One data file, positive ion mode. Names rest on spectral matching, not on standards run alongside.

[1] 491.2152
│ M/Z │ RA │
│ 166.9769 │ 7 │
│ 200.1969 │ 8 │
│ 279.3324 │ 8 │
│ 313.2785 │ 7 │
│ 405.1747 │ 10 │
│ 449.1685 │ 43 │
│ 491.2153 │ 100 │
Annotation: Composition C26H32N2NaO6+; not identified further. This ion alone may not settle the call. Elutes at 4.8 min.
Peaks: 449.1685: C23H26N2NaO6+ (C3H6 lost) | 491.2153: precursor

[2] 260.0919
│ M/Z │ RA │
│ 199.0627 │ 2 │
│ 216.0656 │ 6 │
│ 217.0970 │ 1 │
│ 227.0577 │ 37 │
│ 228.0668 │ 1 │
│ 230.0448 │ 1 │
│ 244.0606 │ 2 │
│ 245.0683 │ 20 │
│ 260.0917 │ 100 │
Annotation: Putatively Skimmianine (C14H13NO4, [M+H]+): COc1ccc2c(OC)c3ccoc3nc2c1OC. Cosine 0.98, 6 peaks. Elutes at 4.5 min.
Peaks: 216.0656: C12H10NO3+ (C2H4O lost) | 227.0577: C13H9NO3+• | 230.0448: C12H8NO4+ (C2H6 lost) | 244.0606: C13H10NO4+ (CH4 lost) | 245.0683: C13H11NO4+• | 260.0917: precursor

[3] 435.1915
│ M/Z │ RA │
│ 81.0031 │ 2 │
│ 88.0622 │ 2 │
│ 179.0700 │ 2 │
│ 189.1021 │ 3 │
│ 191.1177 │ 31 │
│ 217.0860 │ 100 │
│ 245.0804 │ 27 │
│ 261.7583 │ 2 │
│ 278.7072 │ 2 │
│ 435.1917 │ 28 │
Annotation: Composition C25H27N2O5+; not identified further. Elutes at 4.6 min.
Peaks: 191.1177: C11H15N2O+ | 217.0860: C13H13O3+ | 245.0804: C14H13O4+ (C11H14N2O lost) | 435.1917: precursor

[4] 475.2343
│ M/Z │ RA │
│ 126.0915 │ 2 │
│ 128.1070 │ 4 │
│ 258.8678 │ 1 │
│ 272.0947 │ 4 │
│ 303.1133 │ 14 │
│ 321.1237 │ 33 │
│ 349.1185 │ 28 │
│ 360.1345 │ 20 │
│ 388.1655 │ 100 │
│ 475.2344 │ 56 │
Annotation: C27H30N4O4, [M+H]+: COc1ccc(-c2nc(C(=O)NCCCN3CCOCC3)cc3c2[nH]c2ccccc23)cc1OC or an isomer (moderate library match). The isomer COc1ccc(OC)c(-c2nc(C(=O)NCCCN3CCOCC3)cc3c2[nH]c2ccccc23)c1 fits about as well. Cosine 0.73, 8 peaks. Elutes at 4.7 min.
Peaks: 126.0915: C7H12NO+ | 128.1070: C7H14NO+ | 303.1133: C19H15N2O2+ (C8H16N2O2 lost) | 321.1237: C19H17N2O3+ (C8H14N2O lost) | 349.1185: C20H17N2O4+ (C7H14N2 lost) | 360.1345: C21H18N3O3+ (C6H13NO lost) | 388.1655: C23H22N3O3+ (C4H9NO lost) | 475.2344: precursor

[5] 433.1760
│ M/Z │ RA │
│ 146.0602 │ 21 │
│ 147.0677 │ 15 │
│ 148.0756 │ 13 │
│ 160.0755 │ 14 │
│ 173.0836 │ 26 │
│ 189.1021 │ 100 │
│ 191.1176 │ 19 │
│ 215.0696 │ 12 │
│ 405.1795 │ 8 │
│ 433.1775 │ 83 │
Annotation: C25H24N2O5, [M+H]+: O=C(COc1ccc2c3c(c(=O)oc2c1)CCC3)N1CC2CC(C1)c1cccc(=O)n1C2 or an isomer (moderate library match). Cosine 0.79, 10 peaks. Elutes at 4.8 min.
Peaks: 146.0602: C9H8NO+ | 147.0677: C9H9NO+• | 148.0756: C9H10NO+ | 160.0755: C10H10NO+ | 173.0836: C11H11NO+• | 189.1021: C11H13N2O+ | 191.1176: C11H15N2O+ | 215.0696: C13H11O3+ | 405.1795: C24H25N2O4+ (CO lost) | 433.1775: precursor

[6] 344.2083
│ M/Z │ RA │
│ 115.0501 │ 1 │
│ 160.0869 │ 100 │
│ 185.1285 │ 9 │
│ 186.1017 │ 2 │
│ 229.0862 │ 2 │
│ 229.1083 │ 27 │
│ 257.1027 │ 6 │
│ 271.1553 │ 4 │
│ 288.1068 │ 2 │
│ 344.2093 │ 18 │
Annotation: C18H26N5O2+; most likely C18H25N5O2 as [M+H]+. No structure assigned. Elutes at 4.5 min.
Peaks: 160.0869: C9H10N3+ (C9H16N2O2 lost) | 185.1285: C9H17N2O2+ (C9H9N3 lost) | 229.1083: C12H13N4O+ (C6H13NO lost) | 257.1027: C13H13N4O2+ (C5H13N lost) | 344.2093: precursor
Ranked candidates for C18H25N5O2 [M+H]+: 0.47 CC(C)CCNC(=O)C(C)NC(=O)N1CCn2c1nc1ccccc12 | 0.53 none of these

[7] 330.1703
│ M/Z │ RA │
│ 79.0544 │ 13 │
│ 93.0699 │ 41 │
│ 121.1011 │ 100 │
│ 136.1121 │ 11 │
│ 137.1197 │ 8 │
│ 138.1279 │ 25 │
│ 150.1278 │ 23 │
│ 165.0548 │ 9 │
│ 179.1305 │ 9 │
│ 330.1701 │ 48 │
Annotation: Tentative composition C19H24NO4+. Elutes at 4.7 min.
Peaks: 79.0544: C6H7+ | 93.0699: C7H9+ | 121.1011: C9H13+ | 136.1121: C9H14N+ (C10H10O4 lost) | 138.1279: C9H16N+ (C10H8O4 lost) | 150.1278: C10H16N+ (C9H8O4 lost) | 165.0548: C9H9O3+ (C10H15NO lost) | 330.1701: precursor

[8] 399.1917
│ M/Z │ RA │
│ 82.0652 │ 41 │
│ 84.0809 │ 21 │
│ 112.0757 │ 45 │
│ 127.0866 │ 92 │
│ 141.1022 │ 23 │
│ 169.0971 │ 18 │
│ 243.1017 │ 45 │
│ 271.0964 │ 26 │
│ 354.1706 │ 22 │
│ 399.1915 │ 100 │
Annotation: Level 3: C22H26N2O5 | [M+H]+ | Cc1c(OCC(=O)N2CCC(C(N)=O)CC2)ccc2c3c(c(=O)oc12)CCCC3 or isomer Ambiguous: Cc1cc(OCC(=O)N2CCC(C(N)=O)CC2)c2c3c(c(=O)oc2c1)CCCC3 fits too. Elutes at 4.8 min.
Peaks: 112.0757: C6H10NO+ | 127.0866: C6H11N2O+ | 141.1022: C7H13N2O+ | 169.0971: C8H13N2O2+ | 243.1017: C15H15O3+ (C7H12N2O2 lost) | 271.0964: C16H15O4+ (C6H12N2O lost) | 354.1706: C21H24NO4+ (CH3NO lost) | 399.1915: precursor

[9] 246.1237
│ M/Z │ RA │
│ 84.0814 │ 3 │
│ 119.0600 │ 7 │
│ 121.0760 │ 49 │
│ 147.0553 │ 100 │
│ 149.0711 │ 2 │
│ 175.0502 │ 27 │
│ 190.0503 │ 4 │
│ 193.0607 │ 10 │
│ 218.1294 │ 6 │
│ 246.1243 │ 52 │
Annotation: Composition C13H16N3O2+; not identified further. Elutes at 4.5 min.
Peaks: 119.0600: C7H7N2+ (C6H9NO2 lost) | 121.0760: C7H9N2+ (C6H7NO2 lost) | 147.0553: C8H7N2O+ (C5H9NO lost) | 175.0502: C9H7N2O2+ (C4H9N lost) | 218.1294: C12H16N3O+ (CO lost) | 246.1243: precursor

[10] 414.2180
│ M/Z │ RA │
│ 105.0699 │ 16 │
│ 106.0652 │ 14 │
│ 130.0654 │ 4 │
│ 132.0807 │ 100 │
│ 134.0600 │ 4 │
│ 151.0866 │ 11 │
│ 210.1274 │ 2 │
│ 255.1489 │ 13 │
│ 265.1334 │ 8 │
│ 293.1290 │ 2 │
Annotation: [M+H]+ of C26H27N3O2; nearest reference CC(NC(=O)C(NC(=O)C1Cc2ccccc2CN1)c1ccccc1)c1ccccc1, or a close isomer. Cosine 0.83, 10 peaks. Elutes at 4.6 min.
Peaks: 105.0699: C8H9+ | 106.0652: C7H8N+ | 130.0654: C9H8N+ | 132.0807: C9H10N+ | 134.0600: C8H8NO+ | 151.0866: C8H11N2O+ | 210.1274: C15H16N+ | 255.1489: C16H19N2O+ (C10H9NO lost) | 265.1334: C17H17N2O+ (C9H11NO lost)

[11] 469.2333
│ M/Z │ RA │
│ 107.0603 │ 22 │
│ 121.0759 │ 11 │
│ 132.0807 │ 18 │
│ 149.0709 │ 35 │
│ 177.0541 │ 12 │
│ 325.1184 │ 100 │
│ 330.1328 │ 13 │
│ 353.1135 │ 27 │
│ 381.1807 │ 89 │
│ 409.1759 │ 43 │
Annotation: Composition C26H33N2O6+; not identified further. Elutes at 4.8 min.
Peaks: 107.0603: C6H7N2+ | 121.0759: C7H9N2+ | 132.0807: C9H10N+ | 149.0709: C8H9N2O+ | 177.0541: C10H9O3+ | 325.1184: C18H17N2O4+ (C8H16O2 lost) | 330.1328: C18H20NO5+ (C8H13NO lost) | 353.1135: C19H17N2O5+ (C7H16O lost) | 381.1807: C22H25N2O4+ (C4H8O2 lost) | 409.1759: C23H25N2O5+ (C3H8O lost)

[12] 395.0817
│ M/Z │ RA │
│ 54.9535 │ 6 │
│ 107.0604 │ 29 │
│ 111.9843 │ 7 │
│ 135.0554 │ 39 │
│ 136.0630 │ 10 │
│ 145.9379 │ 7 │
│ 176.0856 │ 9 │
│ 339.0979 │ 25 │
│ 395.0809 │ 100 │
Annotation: Unassigned. Elutes at 4.8 min.

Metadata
Acquired on: Q Exactive
Preparation in this study: Natural product library mixture, with and without UV exposure, analysed by LC-MS on a Q Exactive.
Run details: treatment: UV light exposure; material: natural products mixture
Study: NIH Natural products mixture exposed to UV light
Tags: Natural Products
